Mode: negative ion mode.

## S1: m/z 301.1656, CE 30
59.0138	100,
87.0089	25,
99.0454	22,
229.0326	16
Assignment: Ion formula C15H25O6-; adduct and structure open. Confidence 0.99. Retention time: 1740 s.
Peaks:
  59.0138: C2H3O2-
  87.0089: C3H3O3-
  99.0454: C5H7O2-

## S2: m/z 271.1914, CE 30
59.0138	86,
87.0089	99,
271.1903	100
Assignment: Ion formula C15H27O4-; adduct and structure open. Confidence 0.99. Retention time: 1740 s.
Peaks:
  59.0138: C2H3O2-
  87.0089: C3H3O3-
  271.1903: C15H27O4- precursor

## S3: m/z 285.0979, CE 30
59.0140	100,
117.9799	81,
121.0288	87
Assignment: Ion formula C13H17O7-; adduct and structure open. Confidence 0.90. Retention time: 1741 s.
Possible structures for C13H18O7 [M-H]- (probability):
  0.05 OCC(O)C(O)C(O)C1COC(c2ccc(O)cc2)O1
  0.03 OCC(O)C1OC(c2ccc(O)cc2)OC(CO)C1O
  0.03 OCC(O)C(O)C1OC(c2ccc(O)cc2)OCC1O
  0.03 OCC1OC(c2ccc(O)cc2)OCC(O)C(O)C1O
  0.86 none of these
Peaks:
  59.0140: C2H3O2-
  121.0288: C7H5O2-

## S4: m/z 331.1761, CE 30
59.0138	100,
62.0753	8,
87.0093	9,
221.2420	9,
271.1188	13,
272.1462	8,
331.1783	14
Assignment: Ion formula C16H27O7-; adduct and structure open. Confidence 0.98. Retention time: 1742 s.
Peaks:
  59.0138: C2H3O2-
  87.0093: C3H3O3-
  271.1188: C13H19O6-
  331.1783: C16H27O7- precursor

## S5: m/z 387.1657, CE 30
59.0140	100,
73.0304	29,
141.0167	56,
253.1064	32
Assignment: Ion formula C18H27O9-; adduct and structure open. Confidence 0.92. Retention time: 1742 s.
Peaks:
  59.0140: C2H3O2-
  73.0304: C3H5O2-

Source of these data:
Sample origin: Caenorhabditis elegans
MS platform: Thermo Orbitrap ID-X Tribrid
Sample: medium: NGM plates with OP50, 51 mM NaCl; material: whole worms (day 1 adults); genotype: wild type; time: day 1 adult; method: negative mode lipidomics, C18; sample source: C.Elegans tissue
Title: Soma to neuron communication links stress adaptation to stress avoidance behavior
